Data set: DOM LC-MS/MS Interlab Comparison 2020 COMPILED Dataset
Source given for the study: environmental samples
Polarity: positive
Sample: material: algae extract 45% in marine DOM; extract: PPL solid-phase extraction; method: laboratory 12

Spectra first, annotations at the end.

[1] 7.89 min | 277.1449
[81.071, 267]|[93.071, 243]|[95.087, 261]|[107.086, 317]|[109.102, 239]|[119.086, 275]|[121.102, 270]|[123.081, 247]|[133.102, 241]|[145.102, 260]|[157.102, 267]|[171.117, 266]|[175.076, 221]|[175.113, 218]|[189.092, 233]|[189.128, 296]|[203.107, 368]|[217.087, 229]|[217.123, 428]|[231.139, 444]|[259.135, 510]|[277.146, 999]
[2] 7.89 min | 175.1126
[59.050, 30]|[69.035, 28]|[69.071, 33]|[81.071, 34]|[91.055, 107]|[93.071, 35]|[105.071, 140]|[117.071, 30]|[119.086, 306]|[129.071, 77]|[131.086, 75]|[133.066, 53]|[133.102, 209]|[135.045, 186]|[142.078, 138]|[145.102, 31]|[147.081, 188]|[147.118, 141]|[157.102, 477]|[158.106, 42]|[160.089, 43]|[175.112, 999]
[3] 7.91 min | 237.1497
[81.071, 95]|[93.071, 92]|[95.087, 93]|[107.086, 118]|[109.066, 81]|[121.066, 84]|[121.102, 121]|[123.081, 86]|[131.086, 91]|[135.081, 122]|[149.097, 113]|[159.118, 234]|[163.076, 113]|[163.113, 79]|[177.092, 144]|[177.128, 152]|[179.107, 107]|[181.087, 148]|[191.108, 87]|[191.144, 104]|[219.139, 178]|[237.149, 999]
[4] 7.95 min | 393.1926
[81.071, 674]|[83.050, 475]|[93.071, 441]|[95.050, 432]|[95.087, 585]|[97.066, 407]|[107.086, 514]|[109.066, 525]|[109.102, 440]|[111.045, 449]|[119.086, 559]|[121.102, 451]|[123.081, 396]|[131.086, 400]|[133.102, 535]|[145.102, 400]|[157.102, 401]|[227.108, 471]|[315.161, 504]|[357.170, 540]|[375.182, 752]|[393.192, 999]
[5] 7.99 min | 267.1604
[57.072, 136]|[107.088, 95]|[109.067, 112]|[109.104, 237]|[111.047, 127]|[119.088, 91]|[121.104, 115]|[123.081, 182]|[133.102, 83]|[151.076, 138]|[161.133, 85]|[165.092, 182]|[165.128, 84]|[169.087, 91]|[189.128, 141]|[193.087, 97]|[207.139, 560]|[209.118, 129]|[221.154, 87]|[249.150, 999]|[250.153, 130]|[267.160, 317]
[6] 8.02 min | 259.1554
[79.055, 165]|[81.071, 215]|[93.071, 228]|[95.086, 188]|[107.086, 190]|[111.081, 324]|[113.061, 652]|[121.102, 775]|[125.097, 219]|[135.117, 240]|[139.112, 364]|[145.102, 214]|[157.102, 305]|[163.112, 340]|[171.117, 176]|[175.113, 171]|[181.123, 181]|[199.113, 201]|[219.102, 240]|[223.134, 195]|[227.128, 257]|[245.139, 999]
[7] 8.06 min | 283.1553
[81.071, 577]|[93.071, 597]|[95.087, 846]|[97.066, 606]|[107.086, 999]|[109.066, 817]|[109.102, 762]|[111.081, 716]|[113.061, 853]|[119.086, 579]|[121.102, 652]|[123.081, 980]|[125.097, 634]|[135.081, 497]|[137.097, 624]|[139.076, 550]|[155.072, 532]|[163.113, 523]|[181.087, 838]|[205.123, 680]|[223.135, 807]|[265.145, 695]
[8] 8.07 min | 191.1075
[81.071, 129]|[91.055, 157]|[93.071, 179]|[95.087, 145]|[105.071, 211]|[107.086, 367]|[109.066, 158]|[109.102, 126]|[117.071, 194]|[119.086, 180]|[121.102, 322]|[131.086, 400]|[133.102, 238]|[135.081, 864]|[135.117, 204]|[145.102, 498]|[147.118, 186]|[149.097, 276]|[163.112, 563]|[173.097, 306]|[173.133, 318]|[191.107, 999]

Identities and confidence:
1 (277.1449): Composition C16H21O4+; not identified further. (p = 1.00).
Fragment ions: m/z 81.071 C6H9+ loss of C10H12O4; m/z 93.071 C7H9+ loss of C9H12O4; m/z 95.087 C7H11+ loss of C9H10O4; m/z 107.086 C8H11+ loss of C8H10O4; m/z 109.102 C8H13+ loss of C8H8O4; m/z 119.086 C9H11+ loss of C7H10O4; m/z 145.102 C11H13+ loss of C5H8O4; m/z 157.102 C12H13+ loss of C4H8O4; m/z 171.117 C13H15+ loss of C3H6O4; m/z 175.076 C11H11O2+ loss of C5H10O2; m/z 175.113 C12H15O+ loss of C4H6O3; m/z 189.092 C12H13O2+ loss of C4H8O2; m/z 189.128 C13H17O+ loss of C3H4O3; m/z 203.107 C13H15O2+ loss of C3H6O2; m/z 217.087 C13H13O3+ loss of C3H8O; m/z 217.123 C14H17O2+ loss of C2H4O2; m/z 231.139 C15H19O2+ loss of CH2O2; m/z 259.135 C16H19O3+ loss of H2O; m/z 277.146 C16H21O4+ (precursor)
2 (175.1126): Composition C12H15O+; not identified further.
Fragment ions: m/z 59.050 C3H7O+ loss of C9H8; m/z 69.035 C4H5O+ loss of C8H10; m/z 69.071 C5H9+ loss of C7H6O; m/z 81.071 C6H9+ loss of C6H6O; m/z 91.055 C7H7+ loss of C5H8O; m/z 93.071 C7H9+ loss of C5H6O; m/z 105.071 C8H9+ loss of C4H6O; m/z 117.071 C9H9+ loss of C3H6O; m/z 119.086 C9H11+ loss of C3H4O; m/z 129.071 C10H9+ loss of C2H6O; m/z 131.086 C10H11+ loss of C2H4O; m/z 133.066 C9H9O+ loss of C3H6; m/z 142.078 C11H10+•; m/z 145.102 C11H13+ loss of CH2O; m/z 147.081 C10H11O+ loss of C2H4; m/z 147.118 C11H15+ loss of CO; m/z 157.102 C12H13+ loss of H2O; m/z 175.112 C12H15O+ (precursor)
3 (237.1497): Likely formula C14H20O3 ([M+H]+, ion C14H21O3+).
Fragment ions: m/z 81.071 C6H9+ loss of C8H12O3; m/z 93.071 C7H9+ loss of C7H12O3; m/z 95.087 C7H11+ loss of C7H10O3; m/z 107.086 C8H11+ loss of C6H10O3; m/z 109.066 C7H9O+ loss of C7H12O2; m/z 121.066 C8H9O+ loss of C6H12O2; m/z 131.086 C10H11+ loss of C4H10O3; m/z 149.097 C10H13O+ loss of C4H8O2; m/z 159.118 C12H15+ loss of C2H6O3; m/z 163.076 C10H11O2+ loss of C4H10O; m/z 163.113 C11H15O+ loss of C3H6O2; m/z 177.092 C11H13O2+ loss of C3H8O; m/z 177.128 C12H17O+ loss of C2H4O2; m/z 179.107 C11H15O2+ loss of C3H6O; m/z 181.087 C10H13O3+ loss of C4H8; m/z 191.108 C12H15O2+ loss of C2H6O; m/z 191.144 C13H19O+ loss of CH2O2; m/z 219.139 C14H19O2+ loss of H2O; m/z 237.149 C14H21O3+ (precursor)
4 (393.1926): Likely formula C21H28O7 ([M+H]+, ion C21H29O7+). (p = 0.78).
Fragment ions: m/z 81.071 C6H9+; m/z 83.050 C5H7O+; m/z 93.071 C7H9+; m/z 95.050 C6H7O+; m/z 95.087 C7H11+; m/z 97.066 C6H9O+; m/z 107.086 C8H11+; m/z 109.066 C7H9O+; m/z 109.102 C8H13+; m/z 111.045 C6H7O2+; m/z 119.086 C9H11+; m/z 131.086 C10H11+; m/z 145.102 C11H13+; m/z 157.102 C12H13+; m/z 227.108 C15H15O2+ loss of C6H14O5; m/z 315.161 C19H23O4+ loss of C2H6O3; m/z 357.170 C21H25O5+ loss of 2 H2O; m/z 375.182 C21H27O6+ loss of H2O; m/z 393.192 C21H29O7+ (precursor)
5 (267.1604): Likely formula C15H22O4 ([M+H]+, ion C15H23O4+).
Fragment ions: m/z 151.076 C9H11O2+ loss of C6H12O2; m/z 161.133 C12H17+ loss of C3H6O4; m/z 165.092 C10H13O2+ loss of C5H10O2; m/z 165.128 C11H17O+ loss of C4H6O3; m/z 169.087 C9H13O3+ loss of C6H10O; m/z 189.128 C13H17O+ loss of C2H6O3; m/z 193.087 C11H13O3+ loss of C4H10O; m/z 207.139 C13H19O2+ loss of C2H4O2; m/z 209.118 C12H17O3+ loss of C3H6O; m/z 221.154 C14H21O2+ loss of CH2O2; m/z 249.150 C15H21O3+ loss of H2O; m/z 267.160 C15H23O4+ (precursor)
6 (259.1554): Likely formula C13H22O5 ([M+H]+, ion C13H23O5+). (p = 0.93).
Fragment ions: m/z 79.055 C6H7+ loss of C7H16O5; m/z 81.071 C6H9+ loss of C7H14O5; m/z 93.071 C7H9+ loss of C6H14O5; m/z 95.086 C7H11+ loss of C6H12O5; m/z 107.086 C8H11+ loss of C5H12O5; m/z 111.081 C7H11O+ loss of C6H12O4; m/z 113.061 C6H9O2+ loss of C7H14O3; m/z 125.097 C8H13O+ loss of C5H10O4; m/z 135.117 C10H15+ loss of C3H8O5; m/z 139.112 C9H15O+ loss of C4H8O4; m/z 145.102 C11H13+ loss of C2H10O5; m/z 157.102 C12H13+ loss of CH10O5; m/z 163.112 C11H15O+ loss of C2H8O4; m/z 175.113 C12H15O+ loss of CH8O4; m/z 181.123 C11H17O2+ loss of C2H6O3; m/z 223.134 C13H19O3+ loss of 2 H2O; m/z 227.128 C12H19O4+ loss of CH4O; m/z 245.139 C12H21O5+ loss of CH2
7 (283.1553): Composition C15H23O5+; not identified further. (p = 1.00).
Fragment ions: m/z 81.071 C6H9+; m/z 93.071 C7H9+ loss of C8H14O5; m/z 95.087 C7H11+ loss of C8H12O5; m/z 97.066 C6H9O+ loss of C9H14O4; m/z 107.086 C8H11+ loss of C7H12O5; m/z 109.066 C7H9O+ loss of C8H14O4; m/z 109.102 C8H13+ loss of C7H10O5; m/z 111.081 C7H11O+ loss of C8H12O4; m/z 113.061 C6H9O2+ loss of C9H14O3; m/z 119.086 C9H11+ loss of C6H12O5; m/z 125.097 C8H13O+ loss of C7H10O4; m/z 137.097 C9H13O+ loss of C6H10O4; m/z 139.076 C8H11O2+ loss of C7H12O3; m/z 155.072 C8H11O3+ loss of C7H12O2; m/z 163.113 C11H15O+ loss of C4H8O4; m/z 181.087 C10H13O3+ loss of C5H10O2; m/z 205.123 C13H17O2+ loss of C2H6O3; m/z 223.135 C13H19O3+ loss of C2H4O2; m/z 265.145 C15H21O4+ loss of H2O
8 (191.1075): Composition C12H15O2+; not identified further.
Fragment ions: m/z 81.071 C6H9+ loss of C6H6O2; m/z 91.055 C7H7+ loss of C5H8O2; m/z 93.071 C7H9+ loss of C5H6O2; m/z 95.087 C7H11+ loss of C5H4O2; m/z 105.071 C8H9+ loss of C4H6O2; m/z 107.086 C8H11+ loss of C4H4O2; m/z 109.066 C7H9O+ loss of C5H6O; m/z 109.102 C8H13+ loss of C4H2O2; m/z 117.071 C9H9+ loss of C3H6O2; m/z 119.086 C9H11+ loss of C3H4O2; m/z 131.086 C10H11+ loss of C2H4O2; m/z 135.117 C10H15+ loss of C2O2; m/z 145.102 C11H13+ loss of CH2O2; m/z 147.118 C11H15+ loss of CO2; m/z 149.097 C10H13O+ loss of C2H2O; m/z 163.112 C11H15O+ loss of CO; m/z 173.097 C12H13O+ loss of H2O; m/z 191.107 C12H15O2+ (precursor)
